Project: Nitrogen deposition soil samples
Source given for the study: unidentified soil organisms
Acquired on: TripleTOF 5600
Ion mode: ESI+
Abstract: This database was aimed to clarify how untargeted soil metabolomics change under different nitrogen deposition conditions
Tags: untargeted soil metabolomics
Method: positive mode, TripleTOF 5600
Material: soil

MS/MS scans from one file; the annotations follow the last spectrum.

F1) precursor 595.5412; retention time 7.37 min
69.071[47] "C5H9+",83.085[55] "C6H11+",95.085[79] "C7H11+",109.102[61] "C8H13+",121.102[56] "C9H13+",147.117[46] "C11H15+",161.131[90],163.148[59] "C12H19+",165.126[67] "C11H17O+",175.150[46],181.157[98] "C12H21O+",184.170[51] "C11H22NO+",197.157[54],198.186[248] "C12H24NO+",203.180[59] "C15H23+",214.181[171] "C12H24NO2+",245.228[277] "C18H29+",263.237[311] "C18H31O+",280.264[921] "C18H34NO+",281.245[352] "C18H33O2+",298.273[999] "C18H36NO2+",299.261[47]
F2) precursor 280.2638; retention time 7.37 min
55.055[436] "C4H7+",67.055[609] "C5H7+",69.070[408] "C5H9+",79.055[405] "C6H7+",81.069[999] "C6H9+",83.086[365] "C6H11+",91.055[377] "C7H7+",93.071[272] "C7H9+",95.085[959] "C7H11+",97.100[254] "C7H13+",105.069[270] "C8H9+",107.084[211] "C8H11+",109.100[569] "C8H13+",119.085[249] "C9H11+",121.098[225],123.115[219],133.100[310],149.022[592],150.026[572],245.224[516],263.235[603] "C18H31O+ loss of NH3",280.261[271] "precursor"
F3) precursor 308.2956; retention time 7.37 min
55.056[300],67.055[473] "C5H7+",69.071[685] "C5H9+",71.086[226] "C5H11+",79.055[302] "C6H7+",81.070[760] "C6H9+",83.085[299] "C6H11+",91.054[278] "C7H7+",93.071[321] "C7H9+",95.086[999] "C7H11+",97.101[299] "C7H13+",105.069[231] "C8H9+",107.083[339],109.101[496] "C8H13+",119.084[240],121.099[327],123.118[283] "C9H15+",133.099[288],135.114[249],147.116[274] "C11H15+",273.260[285] "C20H33+ loss of H2O + NH3",291.267[588] "C20H35O+ loss of NH3"
F4) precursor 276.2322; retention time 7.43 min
55.055[136] "C4H7+",69.068[158] "C5H9+",77.043[100],79.053[82] "C6H7+",83.087[91],91.054[505] "C7H7+",97.063[139],105.069[405] "C8H9+",107.085[131] "C8H11+",117.069[230] "C9H9+",119.084[999] "C9H11+",131.084[146],133.098[376],145.098[323],147.115[155],157.100[89],159.114[356],173.136[168],185.132[231],259.195[251],259.206[149] "C18H27O+ loss of NH3",276.230[165] "precursor"
F5) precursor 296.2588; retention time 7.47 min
55.019[190] "C3H3O+",55.057[311],67.055[638] "C5H7+",69.072[313],77.039[411] "C6H5+",79.054[999] "C6H7+",81.070[819] "C6H9+",83.085[539] "C6H11+",91.054[371] "C7H7+",93.069[879] "C7H9+",95.086[793] "C7H11+",105.070[269] "C8H9+",107.084[718],119.082[178],121.100[799],135.113[508],149.129[267],163.108[232],167.140[181],233.223[732],243.210[295] "C18H27+ loss of 2 H2O + NH3",261.219[227]
F6) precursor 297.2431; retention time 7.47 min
55.056[426],67.056[501],79.055[356] "C6H7+",80.057[392],81.071[617] "C6H9+",83.050[250] "C5H7O+",83.087[320] "C6H11+",93.071[565] "C7H9+",94.075[280],95.086[999] "C7H11+",96.091[245],107.085[491] "C8H11+",109.102[314] "C8H13+",121.100[399] "C9H13+",122.105[359],135.117[408] "C10H15+",136.124[263],149.132[305] "C11H17+",164.153[241],167.141[340],234.230[440],248.990[337]
F7) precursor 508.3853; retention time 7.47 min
57.075[32],69.072[44],81.068[57] "C6H9+",95.086[94] "C7H11+",105.070[33],109.103[22],149.132[111] "C11H17+",151.113[52] "C10H15O+",159.113[40],163.145[41],261.256[52] "C19H33+",279.269[53] "C19H35O+",289.252[54],307.266[56],325.271[278],381.295[405],381.323[42],399.306[192],399.326[64],399.341[21],455.323[91],473.344[999] "C26H49O7+ loss of H2O + NH3"
F8) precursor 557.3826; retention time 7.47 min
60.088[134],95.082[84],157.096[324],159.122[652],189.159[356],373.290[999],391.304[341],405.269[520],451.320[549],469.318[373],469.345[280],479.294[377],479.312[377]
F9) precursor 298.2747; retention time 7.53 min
55.056[306],57.071[230] "C4H9+",67.055[650] "C5H7+",69.071[505] "C5H9+",71.086[285] "C5H11+",79.054[216] "C6H7+",81.070[999] "C6H9+",83.086[412] "C6H11+",93.070[191] "C7H9+",95.085[960] "C7H11+",97.101[321] "C7H13+",105.069[203] "C8H9+",109.101[686] "C8H13+",119.083[236],121.100[209] "C9H13+",123.115[223],133.101[239] "C10H13+",147.116[196] "C11H15+",155.107[197] "C9H15O2+",161.129[212],245.225[340] "C18H29+ loss of 2 H2O + NH3",263.237[365] "C18H31O+ loss of H2O + NH3"
F10) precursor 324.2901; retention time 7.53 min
55.056[94] "C4H7+",67.056[369] "C5H7+",69.073[91],79.056[175],81.071[677] "C6H9+",83.086[91] "C6H11+",85.101[72] "C6H13+",91.054[101] "C7H7+",93.071[141] "C7H9+",95.086[669] "C7H11+",97.064[75] "C6H9O+",107.087[129] "C8H11+",109.101[327] "C8H13+",113.095[75] "C7H13O+",121.101[135] "C9H13+",123.117[125] "C9H15+",125.098[103] "C8H13O+",137.133[76] "C10H17+",289.256[185],306.284[76],307.263[999] "C20H35O2+ loss of NH3",324.292[292] "precursor"
F11) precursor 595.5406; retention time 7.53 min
81.071[73] "C6H9+",83.086[52] "C6H11+",93.069[47] "C7H9+",95.085[81] "C7H11+",97.102[62] "C7H13+",109.102[90] "C8H13+",123.115[67],133.101[61] "C10H13+",135.116[74] "C10H15+",147.115[56],155.106[91] "C9H15O2+",155.139[59],156.140[53],170.156[79],172.134[153] "C9H18NO2+",179.179[48] "C13H23+",245.226[363] "C18H29+",263.237[410] "C18H31O+",280.262[917] "C18H34NO+",281.247[338] "C18H33O2+",298.273[999] "C18H36NO2+",299.277[47]
F12) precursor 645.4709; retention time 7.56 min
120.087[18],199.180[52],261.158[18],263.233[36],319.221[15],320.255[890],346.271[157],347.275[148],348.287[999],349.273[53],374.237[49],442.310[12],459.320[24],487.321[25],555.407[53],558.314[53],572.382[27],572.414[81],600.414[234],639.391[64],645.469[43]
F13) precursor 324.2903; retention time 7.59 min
55.055[170] "C4H7+",57.071[178],67.055[619] "C5H7+",69.071[252] "C5H9+",79.055[277] "C6H7+",81.070[999] "C6H9+",83.085[143] "C6H11+",91.054[150] "C7H7+",93.069[214] "C7H9+",95.086[907] "C7H11+",107.084[186],109.100[534] "C8H13+",119.086[126] "C9H11+",121.101[169] "C9H13+",123.117[259] "C9H15+",127.112[186] "C8H15O+",137.131[143],147.116[137] "C11H15+",181.154[172],271.240[153] "C20H31+ loss of 2 H2O + NH3",289.253[168] "C20H33O+ loss of H2O + NH3",307.262[875] "C20H35O2+ loss of NH3"
F14) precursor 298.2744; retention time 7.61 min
55.057[382],57.073[242],67.056[689],69.071[625] "C5H9+",71.087[217] "C5H11+",81.071[999] "C6H9+",83.086[423] "C6H11+",91.055[260] "C7H7+",93.071[329] "C7H9+",95.086[968] "C7H11+",97.101[377] "C7H13+",105.071[310] "C8H9+",107.086[209] "C8H11+",109.102[635] "C8H13+",119.086[248] "C9H11+",121.102[230] "C9H13+",123.117[243] "C9H15+",133.100[287] "C10H13+",147.116[244] "C11H15+",155.107[211] "C9H15O2+",245.225[478] "C18H29+ loss of 2 H2O + NH3",263.236[332] "C18H31O+ loss of H2O + NH3"
F15) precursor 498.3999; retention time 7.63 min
45.037[166],71.085[92] "C5H11+",85.103[185],89.061[405] "C4H9O2+",97.103[36],99.114[18],133.083[451],155.176[103],156.137[46] "C9H18NO+",173.077[145],177.117[484],199.193[52],221.137[68] "C10H21O5+",243.231[57] "C15H31O2+",265.159[119],327.211[149],437.355[77],481.354[280],481.374[999] "C25H53O8+ loss of NH3",498.406[205] "precursor"
F16) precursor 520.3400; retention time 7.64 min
60.082[31],86.100[96],104.108[15] "C5H14NO+",105.069[25],107.087[10],111.086[21],116.970[59],119.084[11],125.000[151] "C2H6O4P+",133.067[17],157.091[38],175.148[26],184.074[999] "C5H15NO4P+",195.034[183],439.313[21],439.341[31],485.310[33],502.332[22] "C26H49NO6P+ loss of H2O",520.345[466] "precursor"
F17) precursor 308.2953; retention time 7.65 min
55.056[455],67.056[488],69.071[632] "C5H9+",79.055[284] "C6H7+",81.070[998] "C6H9+",83.085[496] "C6H11+",91.055[307] "C7H7+",93.071[241] "C7H9+",95.086[999] "C7H11+",97.064[158] "C6H9O+",97.100[277] "C7H13+",105.070[286] "C8H9+",107.085[219] "C8H11+",109.101[652] "C8H13+",119.085[195] "C9H11+",121.101[287] "C9H13+",123.115[328],133.101[284] "C10H13+",149.132[157] "C11H17+",273.256[280] "C20H33+ loss of H2O + NH3",291.268[596] "C20H35O+ loss of NH3",308.294[268] "precursor"
F18) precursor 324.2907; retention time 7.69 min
57.072[90],67.056[327] "C5H7+",69.071[299] "C5H9+",79.055[162] "C6H7+",81.070[457] "C6H9+",83.086[127] "C6H11+",91.054[103] "C7H7+",93.070[215] "C7H9+",95.086[441] "C7H11+",97.064[111] "C6H9O+",107.085[131] "C8H11+",109.101[211] "C8H13+",121.100[178] "C9H13+",123.116[136] "C9H15+",133.101[90] "C10H13+",135.116[174] "C10H15+",149.133[97] "C11H17+",153.127[154] "C10H17O+",279.268[155] "C19H35O+ loss of CH3NO",289.253[252] "C20H33O+ loss of H2O + NH3",307.261[999] "C20H35O2+ loss of NH3",324.289[365] "precursor"
F19) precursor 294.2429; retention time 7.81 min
57.070[55] "C4H9+",67.056[143],71.051[44],79.054[80] "C6H7+",81.071[123] "C6H9+",85.067[94],91.055[84] "C7H7+",93.070[76] "C7H9+",95.049[116] "C6H7O+",95.086[162] "C7H11+",105.070[69] "C8H9+",107.085[115] "C8H11+",109.065[61] "C7H9O+",109.100[94] "C8H13+",121.102[48] "C9H13+",123.079[87] "C8H11O+",137.094[184],147.120[78],151.111[79] "C10H15O+",179.137[47],277.218[999] "C18H29O2+ loss of NH3",294.242[90] "precursor"
F20) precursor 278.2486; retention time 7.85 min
67.057[822],79.056[422] "C6H7+",81.071[999] "C6H9+",83.086[198] "C6H11+",91.056[358] "C7H7+",93.071[479] "C7H9+",95.087[978],99.047[227],105.072[202],107.086[409] "C8H11+",109.103[494] "C8H13+",117.074[161],123.115[187] "C9H15+",137.137[139],145.100[191] "C11H13+",147.119[144],149.026[169],149.133[193] "C11H17+",161.135[201],243.214[370],261.221[733] "C18H29O+ loss of NH3",278.250[330] "precursor"
F21) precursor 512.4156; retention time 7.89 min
45.037[92],89.061[370] "C4H9O2+",133.085[273] "C6H13O3+",145.105[39],177.112[160] "C8H17O4+",232.155[37],283.174[68] "C12H27O7+",327.202[999] "C14H31O8+",495.375[161],512.414[744] "precursor"
F22) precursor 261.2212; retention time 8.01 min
53.045[238],67.056[865] "C5H7+",77.038[322] "C6H5+",79.055[871] "C6H7+",81.069[622] "C6H9+",91.053[930] "C7H7+",93.071[999] "C7H9+",95.086[950] "C7H11+",105.073[335],107.086[653] "C8H11+",109.100[235] "C8H13+",117.070[199] "C9H9+",121.102[894] "C9H13+",131.085[328] "C10H11+",135.081[190] "C9H11O+",135.111[214],135.123[404],145.099[418],149.129[223],187.148[335] "C14H19+ loss of C4H10O",243.213[892] "C18H27+ loss of H2O",261.220[661] "precursor"
F23) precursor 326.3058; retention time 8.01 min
55.056[375] "C4H7+",57.073[240],67.055[473] "C5H7+",69.073[454],79.053[283] "C6H7+",81.070[740] "C6H9+",83.087[631],95.085[999] "C7H11+",97.067[300],97.102[866] "C7H13+",107.086[375] "C8H11+",109.101[302] "C8H13+",111.083[305],111.120[334],121.101[460] "C9H13+",133.105[268],135.116[370] "C10H15+",147.116[334] "C11H15+",161.137[294],273.256[383] "C20H33+ loss of 2 H2O + NH3",291.267[594] "C20H35O+ loss of H2O + NH3",309.288[459]
F24) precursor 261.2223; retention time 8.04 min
55.058[120],67.054[384] "C5H7+",69.070[180] "C5H9+",77.040[307] "C6H5+",79.055[691] "C6H7+",81.070[508] "C6H9+",91.054[948] "C7H7+",93.070[802] "C7H9+",95.084[458],105.069[206] "C8H9+",107.085[779] "C8H11+",119.084[383] "C9H11+",121.100[460] "C9H13+",131.086[340] "C10H11+",133.102[187] "C10H13+",145.104[98],149.131[477] "C11H17+",163.146[172],175.149[179] "C13H19+ loss of C5H10O",177.159[144],201.160[172],261.221[999] "precursor"
F25) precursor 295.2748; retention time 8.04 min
67.056[726],69.070[171] "C5H9+",79.056[518] "C6H7+",81.071[976],83.084[189],91.054[286] "C7H7+",93.071[471],95.085[999] "C7H11+",105.069[369] "C8H9+",107.086[222] "C8H11+",109.101[448] "C8H13+",123.116[209] "C9H15+",131.086[236] "C10H11+",135.116[170] "C10H15+",145.063[176],145.101[321] "C11H13+",149.132[252] "C11H17+",161.131[262] "C12H17+",173.130[226],243.216[575],261.223[498],278.248[201] "C18H32NO+ loss of NH3"

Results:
F1 (595.5412): Composition C36H71N2O4+; not identified further.
F2 (280.2638): Composition C18H34NO+; not identified further.
F3 (308.2956): Composition C20H38NO+; not identified further.
F4 (276.2322): Composition C18H30NO+; not identified further.
F5 (296.2588): Composition C18H34NO2+; not identified further.
F6 (297.2431): Composition C18H33O3+; not identified further.
F7 (508.3853): C26H54NO8+; most likely C26H50O8 as [M+NH4]+. No structure assigned. Likely class: Glycerolipids.
Candidates for C26H50O8 [M+NH4]+, with the chance of each: bis(2,3-dihydroxypropyl) icosanedioate, O=C(CCCCCCCCCCCCCCCCCCC(=O)OCC(O)CO)OCC(O)CO, p=44% | O=C(CCCCCCCCCCCCCCCCCCC(=O)OC(CO)CO)OC(CO)CO (in silico), p=6% | bis(2,3-dihydroxypropyl) 2-ethyloctadecanedioate, CCC(CCCCCCCCCCCCCCCC(=O)OCC(O)CO)C(=O)OCC(O)CO, p=3% | something else, p=47%
F8 (557.3826): Unknown.
F9 (298.2747): Composition C18H36NO2+; not identified further.
F10 (324.2901): Composition C20H38NO2+; not identified further.
F11 (595.5406): Composition C36H71N2O4+; not identified further.
F12 (645.4709): No confident match or formula.
F13 (324.2903): Composition C20H38NO2+; not identified further.
F14 (298.2744): Composition C18H36NO2+; not identified further.
F15 (498.3999): Composition C25H56NO8+; not identified further. Likely class: Organooxygen compounds.
F16 (520.3400): [M+H]+ of C26H50NO7P. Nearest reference: LPC 18:2; the fit is partial. Compound class: lysophosphatidylcholine.
F17 (308.2953): Composition C20H38NO+; not identified further.
F18 (324.2907): Composition C20H38NO2+; not identified further.
F19 (294.2429): Best ion formula, uncertain: C18H32NO2+.
F20 (278.2486): Composition C18H32NO+; not identified further.
F21 (512.4156): C26H58NO8+; most likely C26H54O8 as [M+NH4]+. No structure assigned. Likely class: Organooxygen compounds.
Candidates for C26H54O8 [M+NH4]+, with the chance of each: Dodecylheptaglycol, CCCCCCCCCCCCOCCOCCOCCOCCOCCOCCOCCO, p=18% | CCCCCCCCCCC(C)OCCOCCOCCOCCOCCOCCOCCO (in silico), p=7% | CCCCCCCC(CCCC)OCCOCCOCCOCCOCCOCCOCCO, p=6% | something else, p=69%
F22 (261.2212): Composition C18H29O+; not identified further.
F23 (326.3058): Composition C20H40NO2+; not identified further.
F24 (261.2223): Composition C18H29O+; not identified further.
F25 (295.2748): Composition C18H35N2O+; not identified further. This ion alone may not settle the call.
